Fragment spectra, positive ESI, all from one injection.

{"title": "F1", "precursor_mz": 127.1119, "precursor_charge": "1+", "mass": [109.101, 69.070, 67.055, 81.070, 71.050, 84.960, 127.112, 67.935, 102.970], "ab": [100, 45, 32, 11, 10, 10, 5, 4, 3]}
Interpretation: Assigned ions: 109.101 C8H13+, 81.070 C6H9+, 71.050 C4H7O+, 69.070 C5H9+, 67.055 C5H7+. Composition C8H15O+; not identified further. tR 182 s.
Possible structures for C8H14O [M+H]+ (probability): 0.32 sulcatone, CC(=O)CCC=C(C)C | 0.05 5-Octen-2-one, CCC=CCCC(C)=O | 0.05 5-Methyl-5-hepten-2-one, CC=C(C)CCC(C)=O | 0.58 something else

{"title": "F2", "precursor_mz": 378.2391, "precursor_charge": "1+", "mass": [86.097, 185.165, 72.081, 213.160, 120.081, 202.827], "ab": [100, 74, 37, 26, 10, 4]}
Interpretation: C20H32N3O4+; most likely C20H31N3O4 as [M+H]+. No structure assigned. Likely class: Polypeptides. tR 185 s.
Possible structures for C20H31N3O4 [M+H]+ (probability): 0.44 Ile-Val-Phe, CCC(C)C(N)C(=O)NC(C(=O)NC(Cc1ccccc1)C(=O)O)C(C)C | 0.04 Leu-Val-Phe, CC(C)CC(N)C(=O)NC(C(=O)NC(Cc1ccccc1)C(=O)O)C(C)C | 0.03 Val-Ile-Phe, CCC(C)C(NC(=O)C(N)C(C)C)C(=O)NC(Cc1ccccc1)C(=O)O | 0.49 something else

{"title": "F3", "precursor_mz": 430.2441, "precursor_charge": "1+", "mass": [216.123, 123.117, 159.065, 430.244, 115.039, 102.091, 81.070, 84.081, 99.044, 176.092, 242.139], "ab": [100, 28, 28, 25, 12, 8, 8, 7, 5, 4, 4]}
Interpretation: Composition C21H36NO8+; not identified further. Likely class: Carboxylic acids and derivatives. tR 189 s.

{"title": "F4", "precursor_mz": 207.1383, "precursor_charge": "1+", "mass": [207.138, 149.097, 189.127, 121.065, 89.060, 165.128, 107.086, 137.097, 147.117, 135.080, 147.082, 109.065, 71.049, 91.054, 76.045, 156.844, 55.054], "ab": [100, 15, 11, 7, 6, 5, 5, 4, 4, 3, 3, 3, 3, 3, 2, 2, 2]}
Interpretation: Main product ions: 189.127 C13H17O+, 149.097 C10H13O+, 121.065 C8H9O+. C13H19O2+; most likely C13H18O2 as [M+H]+. No structure assigned. tR 194 s.
Possible structures for C13H18O2 [M+H]+ (probability): 0.12 3,5,5-trimethyl-4-[(E)-3-oxobut-1-enyl]cyclohex-3-en-1-one, CC(=O)C=CC1=C(C)CC(=O)CC1(C)C | 0.05 CC1=CCC2(O1)C(C)=CC(=O)CC2(C)C | 0.04 4-Oxo-b-ionone, CC(=O)C=CC1=C(C)C(=O)CCC1(C)C | 0.79 something else

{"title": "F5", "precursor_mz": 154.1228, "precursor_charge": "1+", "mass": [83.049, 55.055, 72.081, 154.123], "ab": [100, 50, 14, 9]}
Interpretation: Composition C9H16NO+; not identified further. tR 202 s.

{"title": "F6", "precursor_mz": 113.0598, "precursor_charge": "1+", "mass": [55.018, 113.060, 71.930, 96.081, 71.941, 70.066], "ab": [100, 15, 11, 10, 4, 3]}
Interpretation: Composition C6H9O2+; not identified further. tR 219 s.

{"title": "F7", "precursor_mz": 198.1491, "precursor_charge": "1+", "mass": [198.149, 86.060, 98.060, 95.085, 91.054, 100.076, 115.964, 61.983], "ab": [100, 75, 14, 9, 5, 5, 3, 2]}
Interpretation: Composition C11H20NO2+; not identified further. Likely class: Pyrrolidines. tR 233 s.

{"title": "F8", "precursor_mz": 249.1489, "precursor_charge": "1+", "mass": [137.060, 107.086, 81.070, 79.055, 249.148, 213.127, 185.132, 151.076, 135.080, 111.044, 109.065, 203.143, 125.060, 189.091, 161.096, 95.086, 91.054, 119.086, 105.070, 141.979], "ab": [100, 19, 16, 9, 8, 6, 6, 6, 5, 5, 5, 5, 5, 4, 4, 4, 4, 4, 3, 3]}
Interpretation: Composition C15H21O3+; not identified further. tR 259 s.

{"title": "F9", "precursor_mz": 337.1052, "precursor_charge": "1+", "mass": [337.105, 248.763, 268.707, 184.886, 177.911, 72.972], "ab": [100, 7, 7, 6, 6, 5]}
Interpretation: No confident match or formula. tR 262 s.

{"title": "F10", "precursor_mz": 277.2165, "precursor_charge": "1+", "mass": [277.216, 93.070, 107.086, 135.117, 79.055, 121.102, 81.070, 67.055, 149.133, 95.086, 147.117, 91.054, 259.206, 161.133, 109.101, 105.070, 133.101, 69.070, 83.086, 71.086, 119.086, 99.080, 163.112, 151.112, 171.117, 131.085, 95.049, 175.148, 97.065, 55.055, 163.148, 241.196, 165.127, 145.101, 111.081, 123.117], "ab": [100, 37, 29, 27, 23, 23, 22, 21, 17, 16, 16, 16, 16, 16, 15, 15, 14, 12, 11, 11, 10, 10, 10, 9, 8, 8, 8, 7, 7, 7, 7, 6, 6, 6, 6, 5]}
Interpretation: Main product ions: 135.117 C10H15+, 107.086 C8H11+, 93.070 C7H9+. Composition C18H29O2+; not identified further. tR 264 s.

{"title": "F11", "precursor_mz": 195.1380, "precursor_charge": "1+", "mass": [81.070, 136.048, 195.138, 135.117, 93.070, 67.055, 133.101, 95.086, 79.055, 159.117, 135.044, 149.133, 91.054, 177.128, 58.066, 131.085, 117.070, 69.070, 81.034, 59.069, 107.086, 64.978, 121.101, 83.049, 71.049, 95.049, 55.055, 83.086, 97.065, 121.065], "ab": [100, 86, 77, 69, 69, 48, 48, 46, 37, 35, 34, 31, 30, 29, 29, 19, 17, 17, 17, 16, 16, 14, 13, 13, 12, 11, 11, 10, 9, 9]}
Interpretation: Composition C12H19O2+; not identified further. tR 265 s.

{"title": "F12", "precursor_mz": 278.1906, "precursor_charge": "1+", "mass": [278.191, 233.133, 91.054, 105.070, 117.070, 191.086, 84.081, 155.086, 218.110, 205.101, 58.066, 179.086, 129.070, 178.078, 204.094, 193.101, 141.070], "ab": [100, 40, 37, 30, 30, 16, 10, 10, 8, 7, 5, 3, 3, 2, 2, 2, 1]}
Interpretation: The precursor loses C2H7N (dimethylamine or ethylamine) to 233.133. Characteristic ions: 91.054 benzyl/tropylium. Neutral formula C20H23N ([M+H]+); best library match Amitriptyline, SMILES CN(C)CCC=C1c2ccccc2CCc2ccccc21. Compound class: Dibenzocycloheptenes. tR 266 s.

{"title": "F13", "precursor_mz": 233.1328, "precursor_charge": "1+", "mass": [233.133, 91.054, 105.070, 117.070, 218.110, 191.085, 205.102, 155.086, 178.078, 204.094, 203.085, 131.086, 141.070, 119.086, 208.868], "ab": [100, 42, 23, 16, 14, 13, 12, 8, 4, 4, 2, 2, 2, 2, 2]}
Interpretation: Composition C18H17+; not identified further. tR 267 s.

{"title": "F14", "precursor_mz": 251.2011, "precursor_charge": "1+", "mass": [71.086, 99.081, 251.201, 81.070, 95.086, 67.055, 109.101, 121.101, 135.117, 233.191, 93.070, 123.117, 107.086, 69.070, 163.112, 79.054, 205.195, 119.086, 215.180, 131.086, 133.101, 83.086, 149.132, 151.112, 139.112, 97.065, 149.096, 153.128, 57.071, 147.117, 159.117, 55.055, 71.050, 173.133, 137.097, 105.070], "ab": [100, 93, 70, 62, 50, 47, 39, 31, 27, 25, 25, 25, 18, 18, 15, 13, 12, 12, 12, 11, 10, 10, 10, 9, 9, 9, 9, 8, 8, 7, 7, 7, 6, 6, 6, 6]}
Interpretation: Fragment formulas: 99.081 C6H11O+, 71.086 C5H11+. Composition C16H27O2+; not identified further. tR 273 s.

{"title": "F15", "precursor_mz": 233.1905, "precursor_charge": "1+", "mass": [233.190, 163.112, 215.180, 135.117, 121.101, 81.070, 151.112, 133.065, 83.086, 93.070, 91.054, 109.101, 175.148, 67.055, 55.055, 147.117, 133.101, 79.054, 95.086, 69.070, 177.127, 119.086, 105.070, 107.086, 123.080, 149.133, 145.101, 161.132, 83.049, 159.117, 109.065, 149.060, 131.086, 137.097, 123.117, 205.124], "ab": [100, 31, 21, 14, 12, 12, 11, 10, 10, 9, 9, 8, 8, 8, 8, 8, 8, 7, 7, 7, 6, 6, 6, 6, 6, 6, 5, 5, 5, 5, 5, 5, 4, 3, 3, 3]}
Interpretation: Fragment formulas: 215.180 C16H23+, 163.112 C11H15O+, 135.117 C10H15+, 121.101 C9H13+. Composition C16H25O+; not identified further. tR 274 s.

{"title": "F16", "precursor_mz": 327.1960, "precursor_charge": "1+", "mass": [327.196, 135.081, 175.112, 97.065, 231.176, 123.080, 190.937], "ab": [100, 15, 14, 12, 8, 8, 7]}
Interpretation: Composition C21H27O3+; not identified further. tR 276 s.
Possible structures (probability): 0.11 CC12CCC3C(CCC4=CC(=O)CCC43C)C1=CCC2C(=O)C=O as [M+H]+ | 0.04 CC12CC(O)C3C(CCC4=CC(=O)CCC43C)C1CCC2=C(O)C=O as [M+H-H2O]+ | 0.85 something else

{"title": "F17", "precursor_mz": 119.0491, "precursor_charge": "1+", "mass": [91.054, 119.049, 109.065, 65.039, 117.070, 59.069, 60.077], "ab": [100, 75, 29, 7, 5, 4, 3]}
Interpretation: Assigned ions: 91.054 C7H7+, 65.039 C5H5+. Composition C8H7O+; not identified further. tR 282 s.

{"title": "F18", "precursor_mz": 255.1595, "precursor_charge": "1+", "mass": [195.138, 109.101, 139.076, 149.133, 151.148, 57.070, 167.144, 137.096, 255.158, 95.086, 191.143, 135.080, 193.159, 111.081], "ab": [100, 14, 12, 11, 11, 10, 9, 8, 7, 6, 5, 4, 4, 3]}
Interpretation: Main product ions: 195.138 C12H19O2+, 149.133 C11H17+, 139.076 C8H11O2+, 109.101 C8H13+. C14H23O4+; most likely C14H22O4 as [M+H]+. No structure assigned. tR 288 s.

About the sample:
Source given for the study: environmental samples
Acquired on: Q Exactive
Preparation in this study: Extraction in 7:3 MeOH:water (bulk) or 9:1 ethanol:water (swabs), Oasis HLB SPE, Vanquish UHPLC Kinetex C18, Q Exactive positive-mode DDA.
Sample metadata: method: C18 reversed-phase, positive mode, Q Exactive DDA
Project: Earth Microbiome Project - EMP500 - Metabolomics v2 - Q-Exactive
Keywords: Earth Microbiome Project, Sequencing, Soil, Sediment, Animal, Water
